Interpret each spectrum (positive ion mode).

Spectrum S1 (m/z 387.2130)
81.0697 58 C6H9+
95.0853 48 C7H11+
107.0853 51 C8H11+
109.1011 42 C8H13+
121.1009 44
163.0362 86 C7H8NaO3+
229.1561 73 C14H22NaO+
247.1664 379 C14H24NaO2+
369.2043 108 C21H30NaO4+ (loss of H2O)
387.2139 999 precursor
Result: C21H32NaO5+; most likely C21H32O5 as [M+Na]+. No structure assigned. Estimated probability 0.95. Retention time: 4.3 min.

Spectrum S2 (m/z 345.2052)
123.0438 426 C7H7O2+
133.1009 588
145.1008 414 C11H13+
187.1477 546 C14H19+
203.1063 643 C13H15O2+
221.1164 999 C13H17O3+
265.1063 401
309.1834 411 C21H25O2+ (loss of 2 H2O)
327.1946 883 C21H27O3+ (loss of H2O)
345.2067 995 precursor
Result: Composition C21H29O4+; not identified further. Estimated probability 1.00. Retention time: 4.3 min.

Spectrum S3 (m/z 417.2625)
85.0646 294 C5H9O+
93.0697 999 C7H9+
95.0853 380 C7H11+
107.0853 245 C8H11+
111.0802 253 C7H11O+
113.0958 393 C7H13O+
121.1009 218
289.1795 223 C18H25O3+
381.2414 419 C25H33O3+ (loss of 2 H2O)
399.2528 375 C25H35O4+ (loss of H2O)
Result: Composition C25H37O5+; not identified further. Estimated probability 1.00. Retention time: 4.3 min.

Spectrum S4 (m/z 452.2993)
81.0697 528 C6H9+
93.0697 955 C7H9+
95.0854 766 C7H11+
107.0853 463 C8H11+
111.0802 538 C7H11O+
113.0958 445 C7H13O+
381.2417 767 C25H33O3+ (loss of H9NO3)
399.2529 999 C25H35O4+ (loss of 2 H2O + NH3)
417.2646 648
435.2509 592
Result: C25H42NO6+; most likely C25H38O6 as [M+NH4]+. No structure assigned. Estimated probability 0.97. Retention time: 4.3 min.

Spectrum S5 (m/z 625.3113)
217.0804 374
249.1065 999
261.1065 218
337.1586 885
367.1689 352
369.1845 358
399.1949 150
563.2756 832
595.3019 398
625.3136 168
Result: No confident match or formula. Retention time: 4.3 min.

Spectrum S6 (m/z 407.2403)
81.0697 246 C6H9+
109.1010 477 C8H13+
119.0853 255 C9H11+
133.1009 259
147.1165 325 C11H15+
189.1634 372 C14H21+
221.1165 273 C13H17O3+
311.1992 262 C21H27O2+ (loss of C2H8O4)
329.2101 999 C21H29O3+ (loss of C2H6O3)
407.2433 802 precursor
Result: C23H35O6+; most likely C23H34O6 as [M+H]+. No structure assigned. Class: Prenol lipids. Estimated probability 0.93. Retention time: 4.4 min.

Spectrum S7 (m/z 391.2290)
149.0230 108
177.0879 999 C7H9N6+
178.0922 39
207.0984 819 C8H11N6O+
208.1017 40
253.1400 49
283.1506 378
Result: [M+H]+ of Hexa(methoxymethyl)melamine (C15H30N6O6); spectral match. COCN(COC)c1nc(N(COC)COC)nc(N(COC)COC)n1 Stereochemistry is not determined. Belongs to Organonitrogen compounds. Retention time: 4.4 min.

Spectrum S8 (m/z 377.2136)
163.0723 420 C6H7N6+
177.0879 952 C7H9N6+
178.0921 40
207.0985 999 C8H11N6O+
208.1019 51
239.1245 138
253.1402 53
269.1350 197
283.1507 292 C11H19N6O3+ (loss of C3H10O3)
301.1611 53 C11H21N6O4+ (loss of C3H8O2)
Result: Level 2: C14H28N6O6 | [M+H]+ | COCN(CO)c1nc(N(COC)COC)nc(N(COC)COC)n1. Retention time: 4.4 min.

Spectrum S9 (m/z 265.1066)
83.0489 243 C5H7O+
135.0438 102 C8H7O2+
139.0387 999 C7H7O3+
159.0800 73 C11H11O+
191.1061 104 C12H15O2+ (loss of C2H2O3)
203.1062 916 C13H15O2+ (loss of CH2O3)
204.1095 73
219.1010 103 C13H15O3+ (loss of CH2O2)
247.0958 395 C14H15O4+ (loss of H2O)
265.1064 730 precursor
Result: Composition C14H17O5+; not identified further. Estimated probability 1.00. Retention time: 4.4 min.

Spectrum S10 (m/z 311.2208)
81.0698 875 C6H9+
93.0697 445 C7H9+
95.0853 546 C7H11+
107.0854 422 C8H11+
119.0853 422 C9H11+
121.1010 451
170.0597 430
255.0759 695
275.2004 999 C18H27O2+ (loss of 2 H2O)
293.2100 631 C18H29O3+ (loss of H2O)
Result: Composition C18H31O4+; not identified further. Estimated probability 1.00. Retention time: 4.4 min.

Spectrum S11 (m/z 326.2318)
79.0541 66 C6H7+
81.0697 70 C6H9+
86.0962 63 C5H12N+
93.0697 74 C7H9+
107.0853 77 C8H11+
121.1009 117
149.1321 999 C11H17+
150.1355 55
173.0593 78 C11H9O2+
195.1375 297 C12H19O2+
Result: Composition C18H32NO4+; not identified further. Estimated probability 1.00. Retention time: 4.5 min.

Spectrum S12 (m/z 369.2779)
81.0697 336 C6H9+
93.0697 305 C7H9+
95.0853 469 C7H11+
107.0853 349 C8H11+
109.1009 351 C8H13+
121.1009 346
133.1008 434
161.1320 283 C12H17+
351.2672 350 C25H35O+ (loss of H2O)
369.2773 999 precursor
Result: Composition C25H37O2+; not identified further. Estimated probability 1.00. Retention time: 4.5 min.

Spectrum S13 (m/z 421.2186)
81.0697 17 C6H9+
95.0853 15 C7H11+
121.1008 15
331.1870 20 C18H28NaO4+ (loss of C3H6O3)
359.2181 48 C20H32NaO4+ (loss of CH2O3)
375.2130 27 C20H32NaO5+ (loss of CH2O2)
385.1973 25
403.2075 206 C21H32NaO6+ (loss of H2O)
404.2097 31
421.2169 999 precursor
Result: C21H34NaO7+; most likely C21H34O7 as [M+Na]+. No structure assigned. Estimated probability 0.94. Retention time: 4.5 min.

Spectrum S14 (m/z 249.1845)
93.0697 243 C7H9+
95.0853 343 C7H11+
107.0853 275 C8H11+
121.1009 266
135.0802 206 C9H11O+
153.0907 336 C9H13O2+ (loss of C7H12)
189.1634 364 C14H21+ (loss of C2H4O2)
193.1219 218 C12H17O2+ (loss of C4H8)
231.1739 220 C16H23O+ (loss of H2O)
249.1844 999 precursor
Result: Composition C16H25O2+; not identified further. Estimated probability 1.00. Retention time: 4.5 min.

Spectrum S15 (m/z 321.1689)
121.1009 295
123.0438 399 C7H7O2+
145.1009 241 C11H13+
163.1114 802 C11H15O+
181.1219 489 C11H17O2+
257.1531 277 C17H21O2+ (loss of CH2O2 + H2O)
267.1374 490 C18H19O2+ (loss of 3 H2O)
285.1479 646 C18H21O3+ (loss of 2 H2O)
303.1584 750 C18H23O4+ (loss of H2O)
321.1687 999 precursor
Result: C18H25O5+; most likely C18H24O5 as [M+H]+. No structure assigned. Estimated probability 0.97. Retention time: 4.5 min.
Possible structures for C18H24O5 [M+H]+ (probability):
  4% CC12CCC3C(CCC4(O)C(O)C(=O)C=CC34O)C1CCC2=O
  3% Tricycloalternarene L, CC(CCC(=O)O)C1=CCC2(C)OC3=C(CC12)C(=O)CCC3O
  3% Tricycloalternarene a, CC(CCC(=O)O)C1=CCC2(C)OC3=C(CC12)C(=O)C(O)CC3
  90% other

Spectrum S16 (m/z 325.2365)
67.0542 417 C5H7+
81.0697 768 C6H9+
93.0697 569 C7H9+
95.0853 786 C7H11+
107.0853 538 C8H11+
119.0853 584 C9H11+
121.1010 564
133.1009 517
149.1322 999 C11H17+
289.1793 412
Result: C19H33O4+; most likely C19H32O4 as [M+H]+. No structure assigned. Estimated probability 0.91. Retention time: 4.5 min.

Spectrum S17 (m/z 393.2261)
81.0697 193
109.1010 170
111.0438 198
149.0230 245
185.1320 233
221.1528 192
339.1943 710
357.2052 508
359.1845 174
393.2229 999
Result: Unknown. Retention time: 4.5 min.

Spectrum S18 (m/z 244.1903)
81.0697 66 C6H9+
83.0853 61 C6H11+
95.0853 56 C7H11+
107.0853 46 C8H11+
163.1477 126 C12H19+ (loss of CH7NO3)
180.1743 214 C12H22N+ (loss of CH2O2 + H2O)
181.1582 59 C12H21O+ (loss of CH5NO2)
198.1848 57 C12H24NO+ (loss of CH2O2)
226.1796 999 C13H24NO2+ (loss of H2O)
227.1830 64
Result: C13H26NO3+; most likely C13H25NO3 as [M+H]+. No structure assigned. Class: Fatty Acyls. Estimated probability 0.99. Retention time: 4.5 min.
Possible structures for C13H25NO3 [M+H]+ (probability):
  21% 13-amino-13-oxotridecanoic acid, NC(=O)CCCCCCCCCCCC(=O)O (in silico)
  79% other

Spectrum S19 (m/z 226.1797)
81.0697 183 C6H9+
83.0853 180 C6H11+
95.0853 151 C7H11+
97.1010 122 C7H13+
107.0853 126 C8H11+
163.1477 254 C12H19+ (loss of CH5NO2)
180.1742 574 C12H22N+ (loss of CH2O2)
207.1010 190
208.1046 122
226.1796 999 precursor
Result: Composition C13H24NO2+; not identified further. Estimated probability 1.00. Retention time: 4.5 min.
Possible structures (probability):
  9% 13-amino-13-oxotridecanoic acid, NC(=O)CCCCCCCCCCCC(=O)O as [M+H-H2O]+ (in silico)
  3% azacyclotetradecane-2,14-dione, O=C1CCCCCCCCCCCC(=O)N1 as [M+H]+
  3% 12-(methylamino)-12-oxododecanoic acid, CNC(=O)CCCCCCCCCCC(=O)O as [M+H-H2O]+
  85% other

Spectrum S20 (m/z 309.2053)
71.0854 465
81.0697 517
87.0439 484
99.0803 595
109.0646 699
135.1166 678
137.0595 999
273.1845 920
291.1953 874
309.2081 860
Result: No confident match or formula. Retention time: 4.6 min.

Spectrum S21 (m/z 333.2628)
67.0542 250 C5H7+
81.0697 487 C6H9+
95.0853 550 C7H11+
107.0853 135 C8H11+
109.1010 392 C8H13+
121.1010 173
123.1165 209 C9H15+
135.1166 163 C10H15+
261.2207 307 C18H29O+ (loss of H8O4)
279.2312 999 C18H31O2+ (loss of 3 H2O)
Result: C18H37O5+; most likely C18H36O5 as [M+H]+. No structure assigned. Class: Fatty Acyls. Estimated probability 0.98. Retention time: 4.6 min.

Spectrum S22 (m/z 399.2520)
81.0697 292 C6H9+
95.0854 286 C7H11+
107.0853 351 C8H11+
109.1010 838 C8H13+
121.1010 341
147.1165 523 C11H15+
215.1426 332 C15H19O+
243.1375 999 C16H19O2+
381.2419 295 C25H33O3+ (loss of H2O)
399.2538 386 precursor
Result: Composition C25H35O4+; not identified further. Estimated probability 1.00. Retention time: 4.6 min.

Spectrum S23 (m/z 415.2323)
58.0653 999 C3H8N+
171.1488 290 C9H19N2O+
189.1019 148 C11H13N2O+
199.1437 201 C10H19N2O2+
217.0967 167 C12H13N2O2+
256.1803 250 C16H22N3+
302.1494 188 C16H20N3O3+
312.1699 683 C18H22N3O2+
330.1802 162 C18H24N3O3+ (loss of C4H7NO)
415.2343 293 precursor
Result: Neutral formula C22H30N4O4 ([M+H]+); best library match Tentoxin, SMILES CC(C)CC1NC(=O)C(C)N(C)C(=O)CNC(=O)C(=Cc2ccccc2)N(C)C1=O. A positional isomer or stereoisomer could give the same spectrum. Belongs to Organic acids and derivatives / Carboxylic acids and derivatives. Retention time: 4.6 min.

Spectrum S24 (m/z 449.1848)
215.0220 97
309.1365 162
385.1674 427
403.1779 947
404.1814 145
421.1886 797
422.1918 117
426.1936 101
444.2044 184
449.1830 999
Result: No annotation. Retention time: 4.6 min.

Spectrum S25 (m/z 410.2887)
123.0438 99 C7H7O2+
141.0544 107 C7H9O3+
189.1634 203 C14H21+
221.1166 180 C13H17O3+
311.1998 117 C21H27O2+ (loss of C2H13NO3)
329.2103 483 C21H29O3+ (loss of C2H11NO2)
347.2207 999 C21H31O4+ (loss of C2H9NO)
348.2239 138
365.2312 123 C21H33O5+ (loss of C2H7N)
369.2016 171
Result: C23H40NO5+; most likely C23H36O5 as [M+NH4]+. No structure assigned. Estimated probability 0.95. Retention time: 4.6 min.

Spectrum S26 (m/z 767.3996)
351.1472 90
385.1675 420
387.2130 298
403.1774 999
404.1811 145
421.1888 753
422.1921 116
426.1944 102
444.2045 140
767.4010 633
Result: No confident match or formula. Retention time: 4.6 min.

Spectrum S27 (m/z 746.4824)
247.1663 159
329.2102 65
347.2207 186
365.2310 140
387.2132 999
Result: Unassigned. Retention time: 4.6 min.

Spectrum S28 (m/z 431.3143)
121.1009 94
147.1165 79 C11H15+
157.1008 131 C12H13+
159.1165 82 C12H15+
253.1945 495 C19H25+
271.2051 999 C19H27O+
272.2084 129
355.2620 98
413.3040 360
431.3143 157 precursor
Result: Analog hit: diosgenin | CC1CCC2(OC1)OC1CC3C4CC=C5CC(O)CCC5(C)C4CCC3(C)C1C2C | [M+H]+ | delta +15.9949 | +O. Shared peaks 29, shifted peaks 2. That gives C27H42O4 ([M+H]+). Likely change: an extra oxygen (hydroxylated or oxidized form). The formula is firmer than the structure. Retention time: 4.6 min.

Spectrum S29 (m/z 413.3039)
109.1009 65 C8H13+
147.1164 101 C11H15+
157.1008 97 C12H13+
159.1164 88 C12H15+
171.1163 65 C13H15+
253.1944 999 C19H25+
254.1978 127
271.2050 203 C19H27O+
395.2932 212 C27H39O2+ (loss of H2O)
413.3037 162 precursor
Result: Level 3: related to the [M+H-H2O]+ ion of diosgenin, CC1CCC2(OC1)OC1CC3C4CC=C5CC(O)CCC5(C)C4CCC3(C)C1C2C, with +O (+15.9949 Da). 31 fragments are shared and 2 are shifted. That gives C27H41O3+. Treat the relationship as a lead only. Co-elutes with S28, which gives this ion as a fragment: possibly formed in the source. Retention time: 4.6 min.

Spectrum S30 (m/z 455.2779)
69.0698 478 C5H9+
111.1166 711 C8H15+
121.1010 409
139.1115 362 C9H15O+
157.1219 291 C9H17O2+
193.0856 999 C11H13O3+
225.1271 261 C16H17O+
259.1322 309 C16H19O3+
419.2577 468 C28H35O3+ (loss of 2 H2O)
455.2812 362 precursor
Result: Composition C28H39O5+; not identified further. Estimated probability 0.99. Retention time: 4.6 min.

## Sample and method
Sample origin: Alternaria
Acquired on: Q Exactive
Method: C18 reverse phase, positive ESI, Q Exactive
Material: fungal culture extract
Time: 3 weeks
Extract: ethyl acetate
Data set: Chemical and Genetic Fungal Diversity
